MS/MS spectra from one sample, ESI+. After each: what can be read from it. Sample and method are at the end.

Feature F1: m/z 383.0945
strong (>30%): 383.0943 [C15H20NaO10+ (precursor)]
medium (5-30%): 185.0419 [C6H10NaO5+ (loss of C9H10O5)] 221.0420 [C9H10NaO5+ (loss of C6H10O5)]
weak (<5%): 50.9774 57.9870 80.0570 90.0816 127.0389 [C6H7O3+] 164.9201 222.0457 228.9680 285.1897 340.7755 376.9710
Interpretation: Ion C15H20NaO10+, likely [M+Na]+ of C15H20O10; structure open. Eluted at 1.0 min.

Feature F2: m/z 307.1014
strong (>30%): 85.0289 [C4H5O2+] 103.0393 [C4H7O3+] 127.0389 [C6H7O3+ (loss of C6H12O6)]
medium (5-30%): 69.0341 [C4H5O+] 73.0290 [C3H5O2+] 81.0341 [C5H5O+] 97.0288 [C5H5O2+] 99.0444 [C5H7O2+] 104.0427 109.0285 [C6H5O2+ (loss of C6H14O7)] 128.0423 145.0495 [C6H9O4+ (loss of C6H10O5)] 187.0599 [C8H11O5+ (loss of C4H8O4)] 205.0702 [C8H13O6+ (loss of C4H6O3)]
Interpretation: The ion is C12H19O9+. Eluted at 1.2 min.
Chance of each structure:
- CC(O)(CC(=O)O)CC(=O)OCC1OC(O)C(O)C(O)C1O as [M+H-H2O]+ 0.30
- OCC1=CC(O)C(O)C(OC2C(CO)OC(O)C(O)C2O)O1 as [M+H-H2O]+ 0.04
- CC(=O)OCC1OC(OC2COC(=O)C2)C(O)C(O)C1O as [M+H]+ (in silico) 0.04
- none of these 0.62

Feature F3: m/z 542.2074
strong (>30%): 169.0495 [C8H9O4+] 201.0756 [C9H13O5+]
medium (5-30%): 85.0290 [C4H5O2+] 183.0651 [C9H11O4+] 202.0790 355.0879 [C12H19O12+ (loss of C9H17NO3)]
weak (<5%): 64.0326 87.9477 141.0544 [C7H9O3+] 170.0526 179.9536 186.0522 466.6941
Interpretation: Ion C21H36NO15+, likely [M+NH4]+ of C21H32O15; structure open. Class: Organooxygen compounds. Eluted at 1.9 min.
Chance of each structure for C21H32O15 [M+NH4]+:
- COc1cc(OC2OC(CO)C(O)C(O)C2O)c(OC)c(OC)c1OC1OC(CO)C(O)C(O)C1O (in silico) 0.13
- COc1cc(OC)c(OC2OC(CO)C(O)C(O)C2O)c(OC)c1OC1OC(CO)C(O)C(O)C1O (in silico) 0.03
- none of these 0.84

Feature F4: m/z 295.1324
strong (>30%): 135.0440 [C8H7O2+ (loss of C11H12O)] 277.1220 [C19H17O2+ (loss of H2O)]
medium (5-30%): 90.9771 107.0495 [C7H7O+ (loss of C12H12O2)] 112.0713 117.0700 [C9H9+ (loss of C10H10O3)] 129.0696 [C10H9+ (loss of C9H10O3)] 136.0475 136.0757 209.2241 225.0908 [C15H13O2+ (loss of C4H6O)] 251.1064 [C17H15O2+ (loss of C2H4O)] 295.1321 [C19H19O3+ (precursor)]
weak (<5%): 56.0254
Interpretation: The ion is C19H19O3+. Eluted at 2.0 min.

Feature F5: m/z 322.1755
strong (>30%): 120.0807 [C8H10N+] 129.1022 [C6H13N2O+ (loss of C10H11NO3)]
medium (5-30%): 72.0814 [C4H10N+] 157.0969 [C7H13N2O2+ (loss of C9H11NO2)] 166.0861 [C9H12NO2+ (loss of C7H12N2O2)] 167.0893
weak (<5%): 94.9021 103.0174 121.0841 130.1057 181.1221 194.2446 240.1882 305.1368
Interpretation: Ion C16H24N3O4+, likely [M+H]+ of C16H23N3O4; structure open. Eluted at 2.5 min.

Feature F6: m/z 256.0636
strong (>30%): 224.0373 [C10H10NO3S+ (loss of CH4O)]
medium (5-30%): 132.0444 [C8H6NO+ (loss of C3H8O3S)] 136.0215 [C7H6NS+ (loss of C4H8O4)] 149.0597 [C9H9O2+ (loss of C2H5NO2S)] 150.0548 [C8H8NO2+ (loss of C3H6O2S)] 164.0163 [C8H6NOS+ (loss of C3H8O3)] 178.0497 [C9H8NO3+ (loss of C2H6OS)] 181.0190 [C8H7NO2S+•] 196.0426 [C9H10NO2S+ (loss of C2H4O2)] 225.0406 256.0635 [C11H14NO4S+ (precursor)]
weak (<5%): 163.0626 169.0859 226.0330
Interpretation: Ion C11H14NO4S+, likely [M+H]+ of C11H13NO4S; structure open. Eluted at 3.3 min.

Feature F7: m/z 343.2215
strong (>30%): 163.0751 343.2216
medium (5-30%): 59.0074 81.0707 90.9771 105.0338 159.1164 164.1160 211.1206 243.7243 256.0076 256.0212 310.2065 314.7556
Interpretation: No annotation. Eluted at 5.7 min.

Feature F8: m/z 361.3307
strong (>30%): 57.0706 [C4H9+] 59.0499 [C3H7O+] 71.0861 [C5H11+] 85.1016 [C6H13+] 90.9771
medium (5-30%): 80.9485 117.0910 [C6H13O2+] 158.9639 226.9517
weak (<5%): 69.0844 72.0898 87.9128 96.0248 148.0839
Interpretation: Ion C21H45O4+, likely [M+H]+ of C21H44O4; structure open. Class: Organooxygen compounds. Eluted at 7.0 min.
Chance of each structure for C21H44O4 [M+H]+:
- 1-[1-(1-dodecoxypropan-2-yloxy)propan-2-yloxy]propan-2-ol, CCCCCCCCCCCCOCC(C)OCC(C)OCC(C)O 0.52
- 2-[2-(2-dodecoxypropoxy)propoxy]propan-1-ol, CCCCCCCCCCCCOC(C)COC(C)COC(C)CO 0.08
- none of these 0.40

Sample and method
Species: Homo sapiens
Mass spectrometer: Q Exactive
Study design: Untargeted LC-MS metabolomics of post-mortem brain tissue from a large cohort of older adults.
Sample: material: brain tissue
Data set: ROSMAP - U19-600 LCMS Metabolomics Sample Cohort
